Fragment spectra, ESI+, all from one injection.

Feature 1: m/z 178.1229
88.023[0.03]  91.055[0.12][C7H7+]  116.003[0.02]  119.049[0.44][C8H7O+]  120.053[0.04]  147.046[0.02]  155.977[0.04]  161.062[0.02]  178.122[1.00][C11H16NO+ (precursor)]
Which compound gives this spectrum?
Ion formula C11H16NO+; adduct and structure open. Estimated probability 1.00. Observed at 249 s.

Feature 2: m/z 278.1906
84.081[0.07][C5H10N+]  91.055[0.27][C7H7+]  92.059[0.02]  105.070[0.24][C8H9+]  106.074[0.02]  117.070[0.22][C9H9+]  118.073[0.03]  129.070[0.03][C10H9+]  149.023[0.06]  155.086[0.06][C12H11+]  178.078[0.02]  179.085[0.03][C14H11+]  191.085[0.12][C15H11+]  192.092[0.02]  204.096[0.02]  205.101[0.05][C16H13+]  218.109[0.05][C17H14+•]  219.057[0.11]  233.110[0.02]  233.132[0.40][C18H17+]  234.136[0.10]  278.190[1.00][C20H24N+ (precursor)]
Identity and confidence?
Ion formula C20H24N+; adduct and structure open. Estimated probability 1.00. Observed at 251 s.

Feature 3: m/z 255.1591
95.086[0.04][C7H11+]  109.101[0.15][C8H13+]  125.096[0.04]  135.080[0.03]  137.096[0.06][C9H13O+]  139.075[0.11][C8H11O2+]  149.132[0.09][C11H17+]  151.148[0.11][C11H19+]  167.143[0.07][C11H19O+]  191.143[0.05][C13H19O+]  193.159[0.04][C13H21O+]  195.138[1.00][C12H19O2+]  196.141[0.16]  255.159[0.12][C14H23O4+ (precursor)]
What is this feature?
Ion formula C14H23O4+; adduct and structure open. Estimated probability 0.99. Observed at 253 s.

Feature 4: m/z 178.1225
88.023[0.03]  91.056[0.11]  97.993[0.02]  116.003[0.02]  119.049[0.46][C8H7O+]  120.054[0.03]  137.098[0.02]  155.977[0.04]  178.123[1.00][C11H16NO+ (precursor)]
Annotation?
Ion formula C11H16NO+; adduct and structure open. Estimated probability 1.00. Observed at 255 s.

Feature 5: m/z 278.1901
84.081[0.06][C5H10N+]  91.055[0.28][C7H7+]  92.059[0.02]  105.070[0.23][C8H9+]  106.075[0.02]  117.070[0.20][C9H9+]  118.074[0.03]  129.071[0.02][C10H9+]  149.023[0.13]  155.086[0.06][C12H11+]  171.138[0.04]  178.079[0.02]  179.085[0.03][C14H11+]  191.085[0.10][C15H11+]  192.089[0.03]  205.101[0.05][C16H13+]  213.925[0.02]  218.109[0.05][C17H14+•]  233.132[0.39][C18H17+]  234.136[0.09]  278.190[1.00][C20H24N+ (precursor)]
Best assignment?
Ion formula C20H24N+; adduct and structure open. Class: Dibenzocycloheptenes. Estimated probability 1.00. Observed at 257 s.

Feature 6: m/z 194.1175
89.060[0.06]  107.049[0.03][C7H7O+]  107.087[0.02]  109.959[0.03]  113.964[0.10]  131.974[0.07]  133.087[0.02]  135.044[0.50][C8H7O2+]  136.047[0.04]  137.098[0.02]  149.964[0.02]  172.980[0.02]  173.060[0.03]  182.066[0.05]  194.118[1.00][C11H16NO2+ (precursor)]
Identity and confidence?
Ion formula C11H16NO2+; adduct and structure open. Estimated probability 0.99. Observed at 258 s.

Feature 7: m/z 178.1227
88.023[0.02]  91.055[0.12][C7H7+]  119.049[0.45][C8H7O+]  120.053[0.04]  155.975[0.04]  178.123[1.00][C11H16NO+ (precursor)]
Annotation?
Ion formula C11H16NO+; adduct and structure open. Estimated probability 1.00. Observed at 261 s.

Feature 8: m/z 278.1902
80.949[0.02]  84.081[0.07][C5H10N+]  91.055[0.24][C7H7+]  92.059[0.03]  105.070[0.24][C8H9+]  106.074[0.02]  117.070[0.23][C9H9+]  118.075[0.02]  129.071[0.02]  149.023[0.17]  155.085[0.05][C12H11+]  178.079[0.01]  179.088[0.03]  191.085[0.10][C15H11+]  192.092[0.02]  205.101[0.05][C16H13+]  218.109[0.05][C17H14+•]  233.132[0.38][C18H17+]  234.135[0.09]  278.190[1.00][C20H24N+ (precursor)]
What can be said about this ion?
Ion formula C20H24N+; adduct and structure open. Estimated probability 1.00. Observed at 263 s.

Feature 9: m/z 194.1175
89.060[0.05]  95.087[0.02]  107.050[0.04][C7H7O+]  107.087[0.02]  109.103[0.02]  109.960[0.02]  113.964[0.08]  121.101[0.02][C9H13+]  131.974[0.06]  135.044[0.49][C8H7O2+]  135.119[0.02]  136.048[0.05]  137.098[0.02]  138.068[0.02]  149.963[0.02]  172.980[0.02]  173.062[0.01]  177.130[0.02]  182.066[0.02]  194.118[1.00][C11H16NO2+ (precursor)]
Best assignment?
Ion formula C11H16NO2+; adduct and structure open. Estimated probability 0.99. Observed at 264 s.

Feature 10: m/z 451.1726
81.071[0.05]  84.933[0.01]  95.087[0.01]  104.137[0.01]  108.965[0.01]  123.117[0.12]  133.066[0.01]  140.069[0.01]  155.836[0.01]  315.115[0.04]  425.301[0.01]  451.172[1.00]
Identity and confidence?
Ion formula C24H28NaO7+; adduct and structure open. Another ion of the same compound would help confirm this. Estimated probability 0.91. Observed at 266 s.

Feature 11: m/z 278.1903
80.949[0.03]  81.071[0.01]  84.081[0.06][C5H10N+]  91.055[0.27][C7H7+]  92.059[0.01]  105.070[0.24][C8H9+]  106.075[0.03]  117.070[0.23][C9H9+]  123.118[0.03]  129.071[0.01]  149.023[0.19]  155.085[0.06][C12H11+]  178.079[0.02]  179.087[0.03]  179.108[0.01]  191.086[0.12][C15H11+]  192.091[0.02]  204.096[0.01]  205.104[0.04]  213.926[0.04]  218.112[0.04]  219.059[0.02]  233.132[0.38][C18H17+]  234.136[0.07]  235.147[0.01]  235.169[0.14]  236.172[0.06]  278.190[1.00][C20H24N+ (precursor)]
What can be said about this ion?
Ion formula C20H24N+; adduct and structure open. Estimated probability 1.00. Observed at 269 s.

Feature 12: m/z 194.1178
89.060[0.04]  107.049[0.03][C7H7O+]  109.960[0.02]  113.964[0.07]  131.974[0.05]  135.044[0.48][C8H7O2+]  136.048[0.05]  172.979[0.02]  194.118[1.00][C11H16NO2+ (precursor)]
Annotation?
Ion formula C11H16NO2+; adduct and structure open. Estimated probability 0.99. Observed at 270 s.

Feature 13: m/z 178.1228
88.023[0.04]  91.055[0.11][C7H7+]  97.993[0.02]  119.049[0.46][C8H7O+]  120.054[0.04]  121.067[0.02]  147.046[0.02]  155.977[0.04]  178.122[1.00][C11H16NO+ (precursor)]
Identity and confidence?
Ion formula C11H16NO+; adduct and structure open. Estimated probability 1.00. Observed at 273 s.

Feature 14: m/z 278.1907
80.949[0.02]  81.071[0.01]  84.081[0.06][C5H10N+]  90.978[0.01]  91.055[0.26][C7H7+]  92.059[0.01]  95.087[0.03]  105.070[0.19][C8H9+]  106.074[0.01]  109.102[0.01]  117.070[0.20][C9H9+]  118.074[0.02]  129.071[0.02][C10H9+]  133.066[0.01]  149.023[0.25]  155.085[0.05][C12H11+]  175.077[0.01]  179.088[0.04]  191.086[0.11][C15H11+]  192.091[0.01]  205.104[0.05]  213.926[0.04]  218.110[0.05][C17H14+•]  219.060[0.01]  231.138[0.07]  232.145[0.07]  233.132[0.34][C18H17+]  234.136[0.08]  235.171[0.01]  278.190[1.00][C20H24N+ (precursor)]
Annotation?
Ion formula C20H24N+; adduct and structure open. Estimated probability 1.00. Observed at 275 s.

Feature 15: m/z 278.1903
81.035[0.01]  81.071[0.02][C6H9+]  83.050[0.02]  84.081[0.08][C5H10N+]  91.055[0.29][C7H7+]  105.070[0.24][C8H9+]  106.074[0.01]  109.103[0.01]  111.045[0.01]  117.070[0.23][C9H9+]  118.074[0.02]  129.056[0.04]  129.071[0.01]  133.065[0.08]  149.023[0.26]  155.086[0.08][C12H11+]  178.080[0.01]  179.087[0.03]  191.085[0.14][C15H11+]  205.104[0.05]  213.925[0.02]  218.109[0.06][C17H14+•]  233.132[0.38][C18H17+]  234.139[0.11]  235.172[0.01]  278.190[1.00][C20H24N+ (precursor)]
What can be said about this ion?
Ion formula C20H24N+; adduct and structure open. Estimated probability 1.00. Observed at 281 s.

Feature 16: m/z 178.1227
88.023[0.03]  91.055[0.13][C7H7+]  95.087[0.03][C7H11+]  97.993[0.02]  119.049[0.43][C8H7O+]  120.054[0.04]  121.066[0.02][C8H9O+]  147.046[0.02]  155.976[0.03]  178.123[1.00][C11H16NO+ (precursor)]
What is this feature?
Ion formula C11H16NO+; adduct and structure open. Estimated probability 1.00. Observed at 283 s.

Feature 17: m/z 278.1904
80.949[0.03]  81.071[0.01]  83.050[0.03]  84.081[0.07][C5H10N+]  85.029[0.02]  91.055[0.25][C7H7+]  92.059[0.01]  95.087[0.04]  105.070[0.24][C8H9+]  106.074[0.01]  107.087[0.02][C8H11+]  109.102[0.02][C8H13+]  111.045[0.02]  117.070[0.22][C9H9+]  118.075[0.03]  123.118[0.01]  129.056[0.02]  133.065[0.10]  149.023[0.26]  150.028[0.01]  155.085[0.06][C12H11+]  178.079[0.02]  179.087[0.02]  191.085[0.10][C15H11+]  192.091[0.02]  204.096[0.02]  205.104[0.04]  213.925[0.01]  218.112[0.05]  233.132[0.36][C18H17+]  234.136[0.08]  278.190[1.00][C20H24N+ (precursor)]
What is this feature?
Ion formula C20H24N+; adduct and structure open. Estimated probability 1.00. Observed at 287 s.

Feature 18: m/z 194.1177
89.060[0.05]  107.051[0.03]  109.103[0.02]  109.960[0.02]  113.964[0.10]  131.974[0.07]  135.044[0.44][C8H7O2+]  136.048[0.05]  149.963[0.02]  172.979[0.01]  194.117[1.00][C11H16NO2+ (precursor)]
Best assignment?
Ion formula C11H16NO2+; adduct and structure open. Estimated probability 0.99. Observed at 288 s.

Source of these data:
Organism: Homo sapiens
Instrument: Q Exactive
Preparation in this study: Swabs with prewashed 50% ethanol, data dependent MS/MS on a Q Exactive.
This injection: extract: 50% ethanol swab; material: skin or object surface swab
Title: MS Group 4 Person 4.1 through 4.4
